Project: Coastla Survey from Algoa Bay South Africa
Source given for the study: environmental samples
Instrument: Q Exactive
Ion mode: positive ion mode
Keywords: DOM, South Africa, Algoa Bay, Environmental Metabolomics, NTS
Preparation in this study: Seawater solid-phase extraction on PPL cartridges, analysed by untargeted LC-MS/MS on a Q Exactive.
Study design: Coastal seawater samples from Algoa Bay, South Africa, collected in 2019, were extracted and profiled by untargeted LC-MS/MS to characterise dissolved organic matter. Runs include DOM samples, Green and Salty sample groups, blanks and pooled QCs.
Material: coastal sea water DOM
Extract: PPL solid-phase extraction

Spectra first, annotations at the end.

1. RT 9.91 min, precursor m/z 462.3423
81.0703 | 1
86.0970 | 3
95.0861 | 2
97.0650 | 1
104.1073 | 100 [C5H14NO+]
107.0857 | 1
109.0654 | 1
109.1015 | 2
121.1015 | 2
123.0807 | 2
132.1019 | 20 [C6H14NO2+]
462.3426 | 85 [precursor]
2. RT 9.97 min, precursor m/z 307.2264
81.0704 | 47 [C6H9+]
83.0861 | 41 [C6H11+]
93.0703 | 27 [C7H9+]
95.0859 | 82 [C7H11+]
97.0652 | 34 [C6H9O+]
97.1016 | 49 [C7H13+]
107.0858 | 62 [C8H11+]
109.0651 | 34 [C7H9O+]
109.1015 | 100 [C8H13+]
111.0443 | 90
111.0806 | 25 [C7H11O+]
113.0600 | 23
119.0857 | 40 [C9H11+]
121.1013 | 92
123.0806 | 69
123.1169 | 50 [C9H15+]
125.0961 | 30 [C8H13O+]
133.1013 | 27 [C10H13+]
135.1168 | 36 [C10H15+]
137.0961 | 47
137.1326 | 21 [C10H17+]
147.1167 | 27 [C11H15+]
149.0960 | 26 [C10H13O+]
149.1325 | 29 [C11H17+]
153.0911 | 20
159.1167 | 31 [C12H15+]
161.1325 | 23 [C12H17+]
163.1117 | 27 [C11H15O+]
177.1274 | 26 [C12H17O+]
179.1428 | 19
247.1694 | 26
261.2215 | 21
275.1638 | 36
289.1801 | 26
289.2162 | 49 [C19H29O2+ loss of H2O]
307.2263 | 43 [precursor]
3. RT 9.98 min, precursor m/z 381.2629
81.0704 | 32 [C6H9+]
83.0860 | 22 [C6H11+]
93.0703 | 21 [C7H9+]
95.0859 | 55 [C7H11+]
97.0652 | 21 [C6H9O+]
107.0858 | 44 [C8H11+]
109.0651 | 27 [C7H9O+]
109.1014 | 82 [C8H13+]
111.0807 | 23 [C7H11O+]
113.0600 | 16 [C6H9O2+]
115.0756 | 13 [C6H11O2+]
119.0856 | 32 [C9H11+]
121.1013 | 54
123.0806 | 100
123.1169 | 38 [C9H15+]
125.0961 | 20 [C8H13O+]
133.1012 | 27 [C10H13+]
135.0806 | 15 [C9H11O+]
135.1169 | 32 [C10H15+]
137.0959 | 30
139.0757 | 13 [C8H11O2+]
139.1118 | 15 [C9H15O+]
145.1012 | 16 [C11H13+]
147.1167 | 24 [C11H15+]
149.0959 | 19 [C10H13O+]
149.1325 | 28 [C11H17+]
151.1116 | 17 [C10H15O+]
153.0908 | 14 [C9H13O2+]
159.1166 | 18 [C12H15+]
173.1325 | 15 [C13H17+]
175.1480 | 14 [C13H19+]
317.2472 | 15 [C21H33O2+ loss of CH2O2 + H2O]
345.2422 | 26 [C22H33O3+ loss of 2 H2O]
345.2796 | 18
363.2524 | 16
381.2610 | 34 [precursor]
4. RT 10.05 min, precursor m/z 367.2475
81.0704 | 28 [C6H9+]
83.0861 | 25 [C6H11+]
85.0653 | 14 [C5H9O+]
93.0703 | 19 [C7H9+]
95.0860 | 53 [C7H11+]
97.0651 | 19 [C6H9O+]
97.1015 | 15 [C7H13+]
107.0858 | 36 [C8H11+]
109.0651 | 28 [C7H9O+]
109.1015 | 74 [C8H13+]
111.0444 | 15 [C6H7O2+]
111.0806 | 18 [C7H11O+]
113.0600 | 20 [C6H9O2+]
119.0857 | 22 [C9H11+]
121.1013 | 72
123.0806 | 100
123.1170 | 47 [C9H15+]
125.0962 | 19 [C8H13O+]
133.1012 | 19 [C10H13+]
135.1169 | 27 [C10H15+]
137.0960 | 22
137.1323 | 12 [C10H17+]
139.1116 | 17 [C9H15O+]
147.1167 | 22 [C11H15+]
149.0963 | 13 [C10H13O+]
149.1325 | 26 [C11H17+]
151.1117 | 17 [C10H15O+]
153.0909 | 15 [C9H13O2+]
159.1167 | 16 [C12H15+]
161.1323 | 16 [C12H17+]
163.1116 | 26 [C11H15O+]
163.1477 | 14 [C12H19+]
169.0860 | 17 [C9H13O3+]
185.1326 | 16 [C14H17+]
331.2636 | 14
367.2457 | 24 [precursor]
5. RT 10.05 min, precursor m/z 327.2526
81.0704 | 35 [C6H9+]
83.0860 | 62 [C6H11+]
93.0702 | 14 [C7H9+]
95.0859 | 70 [C7H11+]
97.1016 | 100 [C7H13+]
107.0857 | 32 [C8H11+]
109.1014 | 83 [C8H13+]
111.0807 | 20 [C7H11O+]
111.1171 | 42 [C8H15+]
113.0599 | 21
119.0856 | 20 [C9H11+]
121.1013 | 42
123.0806 | 15
123.1169 | 42 [C9H15+]
133.1011 | 16 [C10H13+]
135.1168 | 26 [C10H15+]
137.0960 | 47
137.1323 | 19 [C10H17+]
149.1324 | 21 [C11H17+]
151.1117 | 14 [C10H15O+]
151.1480 | 16 [C11H19+]
155.1065 | 86 [C9H15O2+]
161.1323 | 30 [C12H17+]
163.1480 | 20 [C12H19+]
165.1274 | 16 [C11H17O+]
175.1480 | 20 [C13H19+]
179.1429 | 34 [C12H19O+]
193.1585 | 19 [C13H21O+]
197.1533 | 16 [C12H21O2+]
210.1203 | 19
211.1230 | 27
238.1153 | 17
239.1176 | 33
245.2262 | 31 [C18H29+ loss of CH6O4]
263.2366 | 70 [C18H31O+ loss of CH2O2 + H2O]
291.2314 | 44 [C19H31O2+ loss of 2 H2O]
6. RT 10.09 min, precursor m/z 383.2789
81.0705 | 30 [C6H9+]
83.0861 | 25 [C6H11+]
93.0704 | 19 [C7H9+]
95.0860 | 61 [C7H11+]
97.0652 | 19 [C6H9O+]
97.1017 | 16 [C7H13+]
107.0858 | 41 [C8H11+]
109.0652 | 21 [C7H9O+]
109.1015 | 100 [C8H13+]
111.0807 | 17 [C7H11O+]
113.0600 | 16 [C6H9O2+]
119.0858 | 21 [C9H11+]
121.1014 | 54
123.0806 | 49
123.1169 | 36 [C9H15+]
125.0963 | 22 [C8H13O+]
133.1012 | 21 [C10H13+]
135.1169 | 28 [C10H15+]
137.0961 | 49
137.1325 | 17 [C10H17+]
139.1117 | 16 [C9H15O+]
147.1167 | 17 [C11H15+]
149.1325 | 28 [C11H17+]
151.1118 | 19 [C10H15O+]
151.1481 | 18 [C11H19+]
155.1064 | 20 [C9H15O2+]
159.1169 | 13 [C12H15+]
161.1325 | 17 [C12H17+]
173.1324 | 13 [C13H17+]
175.1478 | 13 [C13H19+]
193.1588 | 13 [C13H21O+]
319.2632 | 25 [C21H35O2+ loss of CH2O2 + H2O]
329.2478 | 27 [C22H33O2+ loss of 3 H2O]
337.2735 | 16 [C21H37O3+ loss of CH2O2]
347.2574 | 46
365.2687 | 16 [C22H37O4+ loss of H2O]
7. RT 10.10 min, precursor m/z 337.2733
81.0704 | 23 [C6H9+]
83.0861 | 17 [C6H11+]
85.0652 | 11 [C5H9O+]
93.0703 | 15 [C7H9+]
95.0860 | 53 [C7H11+]
97.1016 | 10 [C7H13+]
107.0858 | 36 [C8H11+]
109.0652 | 13 [C7H9O+]
109.1015 | 100 [C8H13+]
111.0807 | 12 [C7H11O+]
113.0599 | 11 [C6H9O2+]
115.0756 | 17 [C6H11O2+]
119.0856 | 22 [C9H11+]
121.1013 | 48
123.0806 | 43
123.1169 | 38 [C9H15+]
125.0962 | 19 [C8H13O+]
133.1012 | 16 [C10H13+]
135.1168 | 24 [C10H15+]
137.0960 | 30
137.1323 | 14 [C10H17+]
147.1166 | 13 [C11H15+]
149.0233 | 71
149.1324 | 38 [C11H17+]
151.1117 | 11 [C10H15O+]
151.1478 | 21 [C11H19+]
155.1064 | 17 [C9H15O2+]
159.1167 | 12 [C12H15+]
161.1324 | 10 [C12H17+]
163.1481 | 11 [C12H19+]
175.1480 | 11 [C13H19+]
191.1793 | 13 [C14H23+]
207.0287 | 24
319.2266 | 15
319.2635 | 17 [C21H35O2+ loss of H2O]
337.2750 | 10 [precursor]
8. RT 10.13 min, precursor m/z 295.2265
81.0704 | 29 [C6H9+]
83.0860 | 25 [C6H11+]
85.0653 | 13 [C5H9O+]
93.0703 | 19 [C7H9+]
95.0859 | 60 [C7H11+]
97.0652 | 27 [C6H9O+]
97.1016 | 12 [C7H13+]
107.0858 | 47 [C8H11+]
109.1014 | 100 [C8H13+]
111.0807 | 15 [C7H11O+]
113.0599 | 13 [C6H9O2+]
119.0857 | 28 [C9H11+]
121.1013 | 49
123.0806 | 45
123.1170 | 44 [C9H15+]
125.0961 | 20 [C8H13O+]
133.1012 | 25 [C10H13+]
135.1168 | 30 [C10H15+]
137.0961 | 53
147.1167 | 23 [C11H15+]
149.1324 | 70 [C11H17+]
151.1117 | 18 [C10H15O+]
155.1065 | 20 [C9H15O2+]
161.1323 | 22 [C12H17+]
163.1480 | 13 [C12H19+]
165.0182 | 23
165.0545 | 13
179.1429 | 15 [C12H19O+]
201.1637 | 15 [C15H21+ loss of C3H10O3]
219.1743 | 16 [C15H23O+ loss of C3H8O2]
221.1168 | 18
235.2054 | 27 [C16H27O+ loss of C2H4O2]
249.2210 | 13 [C17H29O+ loss of CH2O2]
259.2054 | 18 [C18H27O+ loss of 2 H2O]
277.2162 | 43 [C18H29O2+ loss of H2O]
295.2266 | 25 [precursor]
9. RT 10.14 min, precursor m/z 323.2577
81.0704 | 36 [C6H9+]
83.0861 | 23 [C6H11+]
85.0653 | 14 [C5H9O+]
93.0703 | 20 [C7H9+]
95.0860 | 76 [C7H11+]
97.0652 | 17 [C6H9O+]
97.1016 | 14 [C7H13+]
101.0601 | 13
105.0703 | 14 [C8H9+]
107.0858 | 43 [C8H11+]
109.0650 | 18 [C7H9O+]
109.1014 | 100 [C8H13+]
111.0807 | 20 [C7H11O+]
119.0857 | 24 [C9H11+]
121.1013 | 47
123.0806 | 52
123.1169 | 51 [C9H15+]
125.0962 | 16 [C8H13O+]
127.1118 | 13
133.1011 | 27 [C10H13+]
135.1168 | 39 [C10H15+]
137.0961 | 31
137.1324 | 28 [C10H17+]
147.1167 | 18 [C11H15+]
149.0234 | 16
149.1324 | 29 [C11H17+]
151.1115 | 14 [C10H15O+]
151.1480 | 21 [C11H19+]
163.1480 | 20 [C12H19+]
175.1479 | 13 [C13H19+]
263.1646 | 20
277.2162 | 17
291.1599 | 31
305.2108 | 13
305.2473 | 20 [C20H33O2+ loss of H2O]
323.2581 | 17 [precursor]
10. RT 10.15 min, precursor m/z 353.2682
81.0704 | 34 [C6H9+]
83.0861 | 28 [C6H11+]
85.0654 | 13 [C5H9O+]
93.0704 | 16 [C7H9+]
95.0860 | 67 [C7H11+]
97.0652 | 38 [C6H9O+]
97.1015 | 16 [C7H13+]
99.0808 | 11
105.0702 | 12 [C8H9+]
107.0858 | 47 [C8H11+]
109.0652 | 15
109.1015 | 100 [C8H13+]
111.0808 | 16 [C7H11O+]
119.0856 | 25 [C9H11+]
121.1013 | 54
123.0806 | 71
123.1170 | 50 [C9H15+]
125.0963 | 26 [C8H13O+]
133.1012 | 21 [C10H13+]
135.1169 | 32 [C10H15+]
137.0961 | 26
137.1326 | 17 [C10H17+]
139.0755 | 11 [C8H11O2+]
139.1118 | 11 [C9H15O+]
147.1166 | 20 [C11H15+]
149.1324 | 38 [C11H17+]
151.1480 | 14 [C11H19+]
159.1167 | 15 [C12H15+]
161.1325 | 14 [C12H17+]
163.1116 | 11 [C11H15O+]
163.1481 | 15 [C12H19+]
173.1322 | 11 [C13H17+]
175.1482 | 16
177.1272 | 13 [C12H17O+]
317.2477 | 25 [C21H33O2+ loss of 2 H2O]
335.2578 | 22 [C21H35O3+ loss of H2O]
11. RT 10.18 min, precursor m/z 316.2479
81.0705 | 2 [C6H9+]
83.0861 | 1
85.1016 | 2 [C6H13+]
88.0762 | 1 [C4H10NO+]
93.0703 | 1
95.0860 | 4 [C7H11+]
97.1017 | 1
107.0857 | 1 [C8H11+]
109.1015 | 3 [C8H13+]
116.0708 | 40 [C5H10NO2+]
133.1011 | 1
134.0812 | 100 [C5H12NO3+]
135.1167 | 1
137.0961 | 1
147.1168 | 1
151.1118 | 1
203.1794 | 2
213.1635 | 1
221.1899 | 5
227.2004 | 25 [C14H27O2+ loss of C3H7NO2]
231.1741 | 1
239.2002 | 2
249.1847 | 8
267.1952 | 9
281.2112 | 2
285.2058 | 4
298.2381 | 2 [C17H32NO3+ loss of H2O]
316.2492 | 4 [precursor]
12. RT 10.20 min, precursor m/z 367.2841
81.0704 | 37 [C6H9+]
83.0861 | 39 [C6H11+]
93.0704 | 19 [C7H9+]
95.0860 | 64 [C7H11+]
97.0653 | 20 [C6H9O+]
97.1015 | 24 [C7H13+]
107.0858 | 49 [C8H11+]
109.0651 | 20
109.1015 | 100 [C8H13+]
111.0443 | 36
111.0808 | 20 [C7H11O+]
111.1171 | 18 [C8H15+]
113.0599 | 20
119.0856 | 24 [C9H11+]
121.1013 | 69
123.0806 | 63
123.1170 | 64 [C9H15+]
125.0962 | 27 [C8H13O+]
133.1012 | 21 [C10H13+]
135.0804 | 19 [C9H11O+]
135.1168 | 35 [C10H15+]
137.0961 | 34
137.1326 | 20 [C10H17+]
139.0755 | 15 [C8H11O2+]
139.1115 | 17 [C9H15O+]
147.1168 | 19 [C11H15+]
149.1324 | 28 [C11H17+]
151.1115 | 14 [C10H15O+]
151.1478 | 16 [C11H19+]
153.0908 | 16 [C9H13O2+]
159.1169 | 16 [C12H15+]
161.1324 | 16 [C12H17+]
163.1480 | 18 [C12H19+]
177.1271 | 22 [C12H17O+]
321.2792 | 14
331.2635 | 24 [C22H35O2+ loss of 2 H2O]
13. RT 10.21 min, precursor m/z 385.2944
81.0705 | 32 [C6H9+]
83.0861 | 32 [C6H11+]
93.0704 | 15 [C7H9+]
95.0860 | 61 [C7H11+]
97.0653 | 12 [C6H9O+]
97.1016 | 27 [C7H13+]
107.0859 | 36 [C8H11+]
109.0652 | 15 [C7H9O+]
109.1015 | 100 [C8H13+]
111.0444 | 30 [C6H7O2+]
111.0807 | 13 [C7H11O+]
111.1171 | 25 [C8H15+]
113.0599 | 15 [C6H9O2+]
119.0858 | 15 [C9H11+]
121.1014 | 47
123.0806 | 23
123.1170 | 69 [C9H15+]
125.0962 | 26 [C8H13O+]
133.1013 | 15 [C10H13+]
135.1168 | 27 [C10H15+]
137.0960 | 18
137.1325 | 18 [C10H17+]
143.1066 | 15 [C8H15O2+]
147.1167 | 12 [C11H15+]
149.1326 | 23 [C11H17+]
151.1481 | 20 [C11H19+]
153.0910 | 14 [C9H13O2+]
159.1168 | 13 [C12H15+]
161.1320 | 13 [C12H17+]
163.1479 | 17 [C12H19+]
177.1276 | 17 [C12H17O+]
191.1795 | 13 [C14H23+]
303.2681 | 15 [C21H35O+ loss of CH6O4]
321.2788 | 37 [C21H37O2+ loss of CH2O2 + H2O]
331.2631 | 36 [C22H35O2+ loss of 3 H2O]
349.2733 | 25 [C22H37O3+ loss of 2 H2O]
14. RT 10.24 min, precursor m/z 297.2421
81.0704 | 29 [C6H9+]
83.0861 | 20 [C6H11+]
85.0653 | 17 [C5H9O+]
93.0704 | 16 [C7H9+]
95.0860 | 59 [C7H11+]
97.0652 | 10 [C6H9O+]
97.1016 | 17 [C7H13+]
99.0808 | 9 [C6H11O+]
107.0858 | 33 [C8H11+]
109.1015 | 100 [C8H13+]
111.0807 | 14 [C7H11O+]
111.1172 | 12 [C8H15+]
119.0857 | 14 [C9H11+]
121.1013 | 43
123.0806 | 13
123.1170 | 52 [C9H15+]
125.0962 | 15 [C8H13O+]
133.1011 | 12 [C10H13+]
135.1168 | 22 [C10H15+]
137.0961 | 28
137.1325 | 18 [C10H17+]
139.1116 | 21 [C9H15O+]
145.1013 | 11 [C11H13+]
147.1167 | 10 [C11H15+]
149.1324 | 43 [C11H17+]
151.1119 | 9 [C10H15O+]
151.1481 | 12 [C11H19+]
163.1480 | 16 [C12H19+]
173.1324 | 11
177.1637 | 16 [C13H21+]
203.1791 | 18 [C15H23+ loss of C3H10O3]
233.2263 | 13 [C17H29+ loss of CH2O2 + H2O]
243.2105 | 13 [C18H27+ loss of 3 H2O]
251.1794 | 10
261.2211 | 18 [C18H29O+ loss of 2 H2O]
279.2315 | 59 [C18H31O2+ loss of H2O]
15. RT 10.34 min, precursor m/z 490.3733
86.0969 | 4
95.0861 | 2
104.1074 | 100 [C5H14NO+]
109.1014 | 1
123.0804 | 2
132.1019 | 20 [C6H14NO2+]
178.1075 | 1
490.3740 | 86 [precursor]
16. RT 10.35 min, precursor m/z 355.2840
81.0704 | 20 [C6H9+]
83.0861 | 25 [C6H11+]
85.0653 | 7 [C5H9O+]
93.0704 | 8 [C7H9+]
95.0860 | 48 [C7H11+]
97.0653 | 9 [C6H9O+]
97.1017 | 16 [C7H13+]
98.9846 | 7
107.0708 | 6
107.0859 | 18 [C8H11+]
109.1015 | 100 [C8H13+]
111.0808 | 7 [C7H11O+]
111.1172 | 9 [C8H15+]
119.0859 | 8 [C9H11+]
121.1014 | 23
123.0806 | 14
123.1170 | 36 [C9H15+]
125.0962 | 10
127.1119 | 7
133.1011 | 9 [C10H13+]
135.1169 | 17 [C10H15+]
137.0963 | 9
137.1325 | 17 [C10H17+]
143.1065 | 6 [C8H15O2+]
149.1325 | 26 [C11H17+]
151.1481 | 29 [C11H19+]
161.1327 | 7 [C12H17+]
163.1483 | 10 [C12H19+]
177.1639 | 8 [C13H21+]
191.1795 | 8 [C14H23+]
199.0729 | 25
255.1355 | 6
291.2682 | 9 [C20H35O+ loss of CH2O2 + H2O]
296.2952 | 8
319.2629 | 16 [C21H35O2+ loss of 2 H2O]
337.2746 | 12 [C21H37O3+ loss of H2O]
17. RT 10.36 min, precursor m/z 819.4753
146.9817 | 18
203.0441 | 4
221.0548 | 6 [C6H15NaO5P+]
321.1433 | 18 [C12H27NaO6P+]
421.2323 | 100 [C18H39NaO7P+]
18. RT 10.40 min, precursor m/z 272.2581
79.0550 | 2
81.0706 | 16 [C6H9+]
83.0860 | 8 [C6H11+]
85.0652 | 2
85.1017 | 16 [C6H13+]
86.0605 | 3
90.0554 | 19
95.0859 | 34 [C7H11+]
97.1016 | 10 [C7H13+]
107.0861 | 4
109.0650 | 2
109.1016 | 21 [C8H13+]
110.1052 | 3
111.0441 | 4
111.1170 | 4 [C8H15+]
114.0917 | 3
119.0859 | 3
121.1016 | 3
123.1170 | 6 [C9H15+]
133.1016 | 2
134.1053 | 2
137.1325 | 4
171.1167 | 2
177.0901 | 2
209.1180 | 2
211.2059 | 5 [C14H27O+ loss of C2H7NO]
212.1515 | 3
230.2474 | 3
237.1116 | 2
254.1384 | 3
254.1621 | 2
254.2194 | 3
254.2476 | 31 [C16H32NO+ loss of H2O]
255.1581 | 3
255.2318 | 100 [C16H31O2+ loss of NH3]
272.2584 | 94 [precursor]

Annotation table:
1 (462.3423): Ion formula C24H48NO7+; adduct and structure open. Confidence 0.90.
2 (307.2264): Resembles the [M+H-H2O]+ spectrum of FA 18:3;O2 (m/z 293.2111); the precursor differs by +CH2. That gives C19H31O3+. Most simply one more CH2 (methylated form or homolog), position undetermined. The link is tentative.
3 (381.2629): Ion formula C22H37O5+; adduct and structure open.
4 (367.2475): C21H35O5+; most likely C21H34O5 as [M+H]+. No structure assigned. Confidence 0.84.
5 (327.2526): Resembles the [M+H]+ spectrum of FA 18:2 (m/z 281.2475); the precursor differs by +CH2O2. That gives C19H34O4 ([M+H]+). The scaffold is a hypothesis.
6 (383.2789): C22H39O5+; most likely C22H38O5 as [M+H]+. No structure assigned.
7 (337.2733): Ion formula C21H37O3+; adduct and structure open. May be an in-source fragment of 6.
8 (295.2265): Ion formula C18H31O3+; adduct and structure open. Confidence 1.00.
9 (323.2577): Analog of FA 20:2; mass difference +13.9793, +O -H2. That gives C20H34O3 ([M+H]+). The formula is firmer than the structure.
10 (353.2682): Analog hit: FA 18:1;O2 | [M+H-H2O]+ | delta +56.0262 | +C3H4O. That gives C21H37O4+. The link is tentative.
11 (316.2479): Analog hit: Lauryl diethanolamide | CCCCCCCCCCCC(=O)N(CCO)CCO | [M+H]+ | delta +27.9949 | +CO. Ion C17H34NO4+, neutral C17H33NO4. The link is tentative.
12 (367.2841): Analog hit: FA 18:1;O2 | [M+H-H2O]+ | delta +70.0419 | +C4H6O. That gives C22H39O4+. The link is tentative.
13 (385.2944): C22H41O5+; most likely C22H40O5 as [M+H]+. No structure assigned.
14 (297.2421): Ion formula C18H33O3+; adduct and structure open.
15 (490.3733): Ion formula C26H52NO7+; adduct and structure open. Confidence 0.99.
16 (355.2840): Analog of FA 20:2; mass difference +46.0055, +CH2O2. Likely C21H38O4, observed as [M+H]+. The formula is firmer than the structure.
17 (819.4753): Ion formula C36H78NaO14P2+; adduct and structure open. Likely class: Organic phosphoric acids and derivatives. Confidence 0.99.
18 (272.2581): Tentative: Myristoyl Ethanolamide (C16H33NO2, [M+H]+), CCCCCCCCCCCCCC(=O)NCCO, or a close isomer. In shorthand, NAE 14:0. The spectrum does not place double bonds or branches. Class: Organic nitrogen compounds > Organonitrogen compounds.
